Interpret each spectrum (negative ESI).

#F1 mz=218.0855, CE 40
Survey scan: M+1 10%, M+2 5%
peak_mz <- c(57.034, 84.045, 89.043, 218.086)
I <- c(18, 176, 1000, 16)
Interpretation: C9H16NO3S-; most likely C9H17NO3S as [M-H]-. No structure assigned. Likely class: Carboxylic acids and derivatives. Estimated probability 1.00. Eluted at 562 s.
Annotated peaks: 84.045 = C4H6NO- | 89.043 = C4H9S- | 218.086 = C9H16NO3S- precursor

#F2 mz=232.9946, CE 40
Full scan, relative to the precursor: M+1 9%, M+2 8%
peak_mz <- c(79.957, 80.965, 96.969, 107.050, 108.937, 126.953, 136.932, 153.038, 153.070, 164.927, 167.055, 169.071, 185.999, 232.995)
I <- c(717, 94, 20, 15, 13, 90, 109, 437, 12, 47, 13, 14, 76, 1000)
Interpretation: C8H9O4S2-; most likely C8H10O4S2 as [M-H]-. No structure assigned. Likely class: Organic sulfuric acids and derivatives. Estimated probability 0.98. Eluted at 557 s.
Annotated peaks: 80.965 = HO3S- | 126.953 = CH3O3S2- | 153.038 = C8H9OS- | 185.999 = C7H6O4S-• | 232.995 = C8H9O4S2- precursor
Possible structures for C8H10O4S2 [M-H]- (probability): O=S(=O)(O)Oc1ccc(CCS)cc1 (in silico): 5% | CSCc1ccc(OS(=O)(=O)O)cc1 (in silico): 3% | CSCc1ccccc1OS(=O)(=O)O (in silico): 3% | not listed: 89%

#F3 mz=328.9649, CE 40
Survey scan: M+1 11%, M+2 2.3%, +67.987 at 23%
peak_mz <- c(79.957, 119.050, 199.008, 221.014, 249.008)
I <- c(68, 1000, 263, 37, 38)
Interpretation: Best formula C8H10O10S2 as [M-H]-; not identified further. Eluted at 563 s.
Annotated peaks: 119.050 = C8H7O-

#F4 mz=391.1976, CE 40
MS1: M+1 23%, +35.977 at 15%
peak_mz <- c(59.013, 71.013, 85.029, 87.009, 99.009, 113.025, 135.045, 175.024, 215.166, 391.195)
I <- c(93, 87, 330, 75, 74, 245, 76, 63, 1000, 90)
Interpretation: C18H31O9-; most likely C18H32O9 as [M-H]-. No structure assigned. Estimated probability 0.86. Eluted at 569 s.
Annotated peaks: 59.013 = C2H3O2- | 71.013 = C3H3O2- | 85.029 = C4H5O2- | 87.009 = C3H3O3- | 99.009 = C4H3O3- | 113.025 = C5H5O3- | 135.045 = C8H7O2- | 175.024 = C6H7O6- | 215.166 = C12H23O3- | 391.195 = C18H31O9- precursor

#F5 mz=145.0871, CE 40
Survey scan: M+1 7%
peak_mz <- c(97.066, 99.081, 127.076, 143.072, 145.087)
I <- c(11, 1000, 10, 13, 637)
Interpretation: The ion is C7H13O3-. Estimated probability 1.00. Eluted at 558 s.
Annotated peaks: 99.081 = C6H11O- | 145.087 = C7H13O3- precursor

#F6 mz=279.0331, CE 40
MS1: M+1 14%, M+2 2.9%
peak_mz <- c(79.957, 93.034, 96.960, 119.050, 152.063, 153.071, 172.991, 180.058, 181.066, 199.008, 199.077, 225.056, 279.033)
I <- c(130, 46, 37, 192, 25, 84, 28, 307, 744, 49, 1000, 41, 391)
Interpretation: C13H11O5S-; most likely C13H12O5S as [M-H]-. No structure assigned. Likely class: Organic sulfuric acids and derivatives. Estimated probability 0.99. Eluted at 561 s.
Annotated peaks: 93.034 = C6H5O- | 119.050 = C8H7O- | 153.071 = C12H9- | 180.058 = C13H8O-• | 181.066 = C13H9O- | 199.008 = C8H7O4S- | 199.077 = C13H11O2- | 279.033 = C13H11O5S- precursor
Possible structures for C13H12O5S [M-H]- (probability): O=S(=O)(O)Oc1ccc(C(O)c2ccccc2)cc1 (in silico): 17% | not listed: 83%

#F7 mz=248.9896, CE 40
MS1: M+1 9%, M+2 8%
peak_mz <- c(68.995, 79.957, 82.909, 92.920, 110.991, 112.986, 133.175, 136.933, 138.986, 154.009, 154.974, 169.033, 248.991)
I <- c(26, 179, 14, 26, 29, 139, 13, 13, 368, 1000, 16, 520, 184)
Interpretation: C8H9O5S2-; most likely C8H10O5S2 as [M-H]-. No structure assigned. Likely class: Organic sulfuric acids and derivatives. Estimated probability 1.00. Eluted at 560 s.
Annotated peaks: 154.009 = C7H6O2S-• | 169.033 = C8H9O2S- | 248.991 = C8H9O5S2- precursor

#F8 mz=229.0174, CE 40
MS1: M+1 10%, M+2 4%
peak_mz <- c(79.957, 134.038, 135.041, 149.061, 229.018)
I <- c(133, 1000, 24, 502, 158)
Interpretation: C9H9O5S-; most likely C9H10O5S as [M-H]-. No structure assigned. Likely class: Organic sulfuric acids and derivatives. Estimated probability 1.00. Eluted at 562 s.
Annotated peaks: 134.038 = C8H6O2-• | 149.061 = C9H9O2- | 229.018 = C9H9O5S- precursor
Possible structures for C9H10O5S [M-H]- (probability): 4-vinylguaiacol sulfate, C=Cc1ccc(OS(=O)(=O)O)c(OC)c1: 49% | not listed: 51%

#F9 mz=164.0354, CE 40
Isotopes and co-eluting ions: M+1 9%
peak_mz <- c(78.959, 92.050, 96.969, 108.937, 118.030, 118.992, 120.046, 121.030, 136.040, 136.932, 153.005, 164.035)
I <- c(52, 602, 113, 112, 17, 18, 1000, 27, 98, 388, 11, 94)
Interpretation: C8H6NO3-; most likely C8H7NO3 as [M-H]-. No structure assigned. Estimated probability 0.99. Eluted at 551 s.
Annotated peaks: 92.050 = C6H6N- | 120.046 = C7H6NO- | 136.040 = C7H6NO2- | 164.035 = C8H6NO3- precursor
Possible structures for C8H7NO3 [M-H]- (probability): Formylanthranilic acid, O=CNc1ccccc1C(=O)O: 17% | not listed: 83%

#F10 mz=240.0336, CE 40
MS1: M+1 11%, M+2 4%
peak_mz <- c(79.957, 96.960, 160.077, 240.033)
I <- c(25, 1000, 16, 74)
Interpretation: C10H10NO4S-; most likely C10H11NO4S as [M-H]-. No structure assigned. Likely class: Indoles and derivatives. Estimated probability 1.00. Eluted at 552 s.
Annotated peaks: 96.960 = HO4S- | 240.033 = C10H10NO4S- precursor
Possible structures for C10H11NO4S [M-H]- (probability): O=S(=O)(O)OCCc1c[nH]c2ccccc12 (in silico): 11% | O=S(=O)(O)OCCc1cc2ccccc2[nH]1 (in silico): 5% | not listed: 84%

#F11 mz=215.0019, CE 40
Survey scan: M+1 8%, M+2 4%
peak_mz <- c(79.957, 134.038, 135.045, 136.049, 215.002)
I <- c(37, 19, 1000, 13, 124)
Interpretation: C8H7O5S-; most likely C8H8O5S as [M-H]-. No structure assigned. Estimated probability 1.00. Eluted at 556 s.
Annotated peaks: 135.045 = C8H7O2- | 215.002 = C8H7O5S- precursor
Possible structures for C8H8O5S [M-H]- (probability): (5-ethenyl-2-hydroxyphenyl)oxidanesulfonic acid, C=Cc1ccc(O)c(OS(=O)(=O)O)c1: 21% | (4-ethenyl-2-hydroxyphenyl) hydrogen sulfate, C=Cc1ccc(OS(=O)(=O)O)c(O)c1 (in silico): 5% | not listed: 74%

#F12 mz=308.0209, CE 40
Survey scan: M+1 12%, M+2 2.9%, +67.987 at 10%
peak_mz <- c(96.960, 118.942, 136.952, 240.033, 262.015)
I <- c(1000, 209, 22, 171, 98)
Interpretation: The ion is C11H11NNaO6S-. Likely class: Indoles and derivatives. This ion alone may not settle the call. Estimated probability 0.98. Eluted at 553 s.
Annotated peaks: 96.960 = HO4S- | 240.033 = C10H10NO4S- | 262.015 = C10H9NNaO4S-

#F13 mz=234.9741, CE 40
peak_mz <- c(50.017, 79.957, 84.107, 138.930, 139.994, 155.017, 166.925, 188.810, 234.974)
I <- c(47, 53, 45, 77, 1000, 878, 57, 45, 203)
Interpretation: C7H7O5S2-; most likely C7H8O5S2 as [M-H]-. No structure assigned. Likely class: Organic sulfuric acids and derivatives. Estimated probability 0.99. Eluted at 553 s.
Annotated peaks: 139.994 = C6H4O2S-• | 155.017 = C7H7O2S- | 234.974 = C7H7O5S2- precursor

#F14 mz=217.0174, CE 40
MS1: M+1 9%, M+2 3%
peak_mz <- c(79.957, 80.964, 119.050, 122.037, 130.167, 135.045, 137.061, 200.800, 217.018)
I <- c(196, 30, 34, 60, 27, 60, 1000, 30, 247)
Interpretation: C8H9O5S-; most likely C8H10O5S as [M-H]-. No structure assigned. Likely class: Organic sulfuric acids and derivatives. Estimated probability 0.87. Eluted at 568 s.
Annotated peaks: 135.045 = C8H7O2- | 137.061 = C8H9O2- | 217.018 = C8H9O5S- precursor
Possible structures for C8H10O5S [M-H]- (probability): 2-methoxy-4-methylphenol sulfate, COc1cc(C)ccc1OS(=O)(=O)O: 33% | not listed: 67%

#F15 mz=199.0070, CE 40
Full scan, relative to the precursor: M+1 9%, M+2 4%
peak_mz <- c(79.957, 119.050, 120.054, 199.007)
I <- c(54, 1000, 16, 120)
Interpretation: C8H7O4S-; most likely C8H8O4S as [M-H]-. No structure assigned. Likely class: Organic sulfuric acids and derivatives. Estimated probability 1.00. Eluted at 562 s.
Annotated peaks: 119.050 = C8H7O- | 199.007 = C8H7O4S- precursor
Possible structures for C8H8O4S [M-H]- (probability): (3-ethenylphenyl)oxidanesulfonic acid, C=Cc1cccc(OS(=O)(=O)O)c1: 19% | 4-vinylphenol sulfate, C=Cc1ccc(OS(=O)(=O)O)cc1: 9% | 2-phenylethenyl hydrogen sulfate, O=S(=O)(O)OC=Cc1ccccc1: 4% | not listed: 68%

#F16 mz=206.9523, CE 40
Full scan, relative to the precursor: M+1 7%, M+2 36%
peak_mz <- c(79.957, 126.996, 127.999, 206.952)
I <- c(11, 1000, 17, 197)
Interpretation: C6H4ClO4S-; most likely C6H5ClO4S as [M-H]-. No structure assigned. Estimated probability 0.92. Eluted at 559 s.
Annotated peaks: 126.996 = C6H4ClO- | 206.952 = C6H4ClO4S- precursor

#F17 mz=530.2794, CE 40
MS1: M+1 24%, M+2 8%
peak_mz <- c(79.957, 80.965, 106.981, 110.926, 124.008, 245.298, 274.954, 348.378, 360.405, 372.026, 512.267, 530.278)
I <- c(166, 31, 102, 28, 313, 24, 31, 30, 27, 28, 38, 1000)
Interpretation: C26H44NO8S-; most likely C26H45NO8S as [M-H]-. No structure assigned. Likely class: Steroids and steroid derivatives. Estimated probability 0.96. Eluted at 570 s.
Annotated peaks: 80.965 = HO3S- | 106.981 = C2H3O3S- | 124.008 = C2H6NO3S- | 530.278 = C26H44NO8S- precursor
Possible structures for C26H45NO8S [M-H]- (probability): CC(CCC(=O)NCCS(=O)(=O)O)C1CCC2C3C(O)CC4C(O)C(O)CCC4(C)C3CC(O)C12C: 11% | CC(CC(O)C(=O)NCCS(=O)(=O)O)C1CC(O)C2C3C(O)CC4CC(O)CCC4(C)C3CCC12C: 4% | CC(CCC(=O)NCCS(=O)(=O)O)C1CCC2(O)C3C(O)CC4CC(O)CC(O)C4(C)C3CCC12C: 3% | CC(CCC(=O)NCCS(=O)(=O)O)C1CCC2C3C(O)C(O)C4CC(O)CCC4(C)C3CC(O)C12C (in silico): 3% | not listed: 79%

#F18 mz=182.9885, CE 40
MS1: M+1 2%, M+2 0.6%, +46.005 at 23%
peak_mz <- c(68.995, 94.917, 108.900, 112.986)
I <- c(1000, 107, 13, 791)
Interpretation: The ion is C3HF6O2-. Likely class: Organooxygen compounds. Estimated probability 0.99. Eluted at 569 s.
Annotated peaks: 68.995 = CF3- | 112.986 = C2F3O2-

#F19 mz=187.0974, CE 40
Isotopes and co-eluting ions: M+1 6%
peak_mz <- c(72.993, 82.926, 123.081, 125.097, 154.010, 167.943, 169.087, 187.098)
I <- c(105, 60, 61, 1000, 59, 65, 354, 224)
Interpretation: C9H15O4-; most likely C9H16O4 as [M-H]-. No structure assigned. Estimated probability 0.98. Eluted at 565 s.
Annotated peaks: 72.993 = C2HO3- | 123.081 = C8H11O- | 125.097 = C8H13O- | 169.087 = C9H13O3- | 187.098 = C9H15O4- precursor
Possible structures for C9H16O4 [M-H]- (probability): CCCCCC(=O)CC(O)C(=O)O (in silico): 15% | Azelaic acid, O=C(O)CCCCCCCC(=O)O: 12% | not listed: 73%

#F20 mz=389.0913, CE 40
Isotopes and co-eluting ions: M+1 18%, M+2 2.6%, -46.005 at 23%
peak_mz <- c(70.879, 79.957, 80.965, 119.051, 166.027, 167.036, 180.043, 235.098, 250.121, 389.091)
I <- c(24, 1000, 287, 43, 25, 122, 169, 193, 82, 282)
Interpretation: Best ion formula, uncertain: C16H21O9S-. This ion alone may not settle the call. Estimated probability 0.75. Eluted at 565 s.
Annotated peaks: 80.965 = HO3S- | 119.051 = C8H7O- | 167.036 = C8H7O4- | 180.043 = C9H8O4-• | 235.098 = C13H15O4- | 389.091 = C16H21O9S- precursor

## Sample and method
Organism: Canis lupus familiaris
Mass spectrometer: Thermo Q Exactive Orbitrap
Material: serum
Sample: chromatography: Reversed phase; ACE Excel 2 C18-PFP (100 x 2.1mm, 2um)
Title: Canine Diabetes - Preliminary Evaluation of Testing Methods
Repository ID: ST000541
